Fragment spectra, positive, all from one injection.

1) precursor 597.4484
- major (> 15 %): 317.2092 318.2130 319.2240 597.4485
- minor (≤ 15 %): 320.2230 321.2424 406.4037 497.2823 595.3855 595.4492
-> No annotation. It comes off at 10.5 min.

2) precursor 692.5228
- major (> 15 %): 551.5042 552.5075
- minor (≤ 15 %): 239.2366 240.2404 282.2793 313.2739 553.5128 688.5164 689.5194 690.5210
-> Fragments are those of a phosphatidylethanolamine. Mass fits PE 32:0, C37H74NO8P, as [M+H]+. It comes off at 10.6 min.
Assigned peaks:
- m/z 551.5042 C35H67O4+
- m/z 313.2739 C19H37O3+
- m/z 282.2793 C18H36NO+
- m/z 239.2366 C16H31O+

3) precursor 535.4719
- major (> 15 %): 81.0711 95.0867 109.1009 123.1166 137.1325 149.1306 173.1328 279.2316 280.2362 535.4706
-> Composition C34H63O4+; not identified further. (p = 0.92). It comes off at 10.6 min.
Assigned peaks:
- m/z 535.4706 C34H63O4+ precursor
- m/z 279.2316 C18H31O2+
- m/z 173.1328 C13H17+
- m/z 137.1325 C10H17+
- m/z 123.1166 C9H15+
- m/z 109.1009 C8H13+
- m/z 95.0867 C7H11+
- m/z 81.0711 C6H9+

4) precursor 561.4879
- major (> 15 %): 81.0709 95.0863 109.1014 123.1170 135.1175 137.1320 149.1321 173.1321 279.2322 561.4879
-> Composition C36H65O4+; not identified further. Class: Fatty Acyls. (p = 1.00). It comes off at 10.6 min.
Assigned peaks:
- m/z 561.4879 C36H65O4+ precursor
- m/z 279.2322 C18H31O2+
- m/z 173.1321 C13H17+
- m/z 149.1321 C11H17+
- m/z 137.1320 C10H17+
- m/z 135.1175 C10H15+
- m/z 123.1170 C9H15+
- m/z 109.1014 C8H13+
- m/z 95.0863 C7H11+
- m/z 81.0709 C6H9+

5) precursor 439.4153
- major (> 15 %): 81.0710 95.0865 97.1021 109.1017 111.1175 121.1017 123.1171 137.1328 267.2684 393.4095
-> Composition C28H55O3+; not identified further. (p = 1.00). It comes off at 10.6 min.
Assigned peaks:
- m/z 393.4095 C27H53O+
- m/z 267.2684 C18H35O+
- m/z 137.1328 C10H17+
- m/z 123.1171 C9H15+
- m/z 121.1017 C9H13+
- m/z 111.1175 C8H15+
- m/z 109.1017 C8H13+
- m/z 97.1021 C7H13+
- m/z 95.0865 C7H11+
- m/z 81.0710 C6H9+

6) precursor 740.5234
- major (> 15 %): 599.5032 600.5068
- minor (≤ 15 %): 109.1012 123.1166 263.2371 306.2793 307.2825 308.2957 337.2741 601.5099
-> phosphatidylethanolamine; PE 36:4; C41H74NO8P; [M+H]+. It comes off at 10.7 min.
Assigned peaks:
- m/z 599.5032 C39H67O4+
- m/z 337.2741 C21H37O3+
- m/z 308.2957 C20H38NO+
- m/z 306.2793 C20H36NO+
- m/z 263.2371 C18H31O+

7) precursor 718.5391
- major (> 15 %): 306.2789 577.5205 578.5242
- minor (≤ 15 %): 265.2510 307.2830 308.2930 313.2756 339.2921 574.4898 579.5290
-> Fragments are those of a phosphatidylethanolamine. Mass fits PE 34:1, C39H76NO8P, as [M+H]+. It comes off at 10.7 min.
Assigned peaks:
- m/z 577.5205 C37H69O4+
- m/z 313.2756 C19H37O3+

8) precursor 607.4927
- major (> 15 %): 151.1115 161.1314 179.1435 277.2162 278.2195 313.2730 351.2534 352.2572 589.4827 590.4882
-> Ion formula probably C37H67O6+. It comes off at 10.8 min.
Assigned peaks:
- m/z 589.4827 C37H65O5+
- m/z 351.2534 C21H35O4+
- m/z 277.2162 C18H29O2+
- m/z 179.1435 C12H19O+
- m/z 151.1115 C10H15O+

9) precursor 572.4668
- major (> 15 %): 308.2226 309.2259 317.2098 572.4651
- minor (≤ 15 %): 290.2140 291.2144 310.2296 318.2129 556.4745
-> Unassigned. It comes off at 10.9 min.

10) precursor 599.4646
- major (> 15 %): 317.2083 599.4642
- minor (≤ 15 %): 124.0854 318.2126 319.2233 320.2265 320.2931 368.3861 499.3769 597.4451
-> No confident match or formula. It comes off at 11.0 min.

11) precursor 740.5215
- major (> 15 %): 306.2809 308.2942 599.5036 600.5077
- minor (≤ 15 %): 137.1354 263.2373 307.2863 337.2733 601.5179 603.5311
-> Level 3: PE 36:4 | C41H74NO8P | [M+H]+. It comes off at 11.2 min.
Assigned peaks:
- m/z 599.5036 C39H67O4+
- m/z 306.2809 C20H36NO+
- m/z 263.2373 C18H31O+

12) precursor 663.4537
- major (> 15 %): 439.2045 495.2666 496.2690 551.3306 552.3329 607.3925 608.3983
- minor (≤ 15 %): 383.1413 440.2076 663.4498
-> Putatively Tris(2,4-di-tert-butylphenyl)phosphate (C42H63O4P, [M+H]+): CC(C)(C)c1ccc(OP(=O)(Oc2ccc(C(C)(C)C)cc2C(C)(C)C)Oc2ccc(C(C)(C)C)cc2C(C)(C)C)c(C(C)(C)C)c1. It comes off at 11.8 min.
Assigned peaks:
- m/z 663.4498 C42H64O4P+ precursor
- m/z 607.3925 C38H56O4P+
- m/z 551.3306 C34H48O4P+
- m/z 495.2666 C30H40O4P+
- m/z 439.2045 C26H32O4P+
- m/z 383.1413 C22H24O4P+

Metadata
Source given for the study: food metagenome
Instrument: maXis
Preparation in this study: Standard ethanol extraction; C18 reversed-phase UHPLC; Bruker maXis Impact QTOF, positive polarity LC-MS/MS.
Material: poppy seed
Extract: ethanol
Method: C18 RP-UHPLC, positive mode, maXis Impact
Study: GFOP - Food - Plate11 grain nut
Keywords: Global FoodOmics, GFOP, food, grain, nut, metabolome
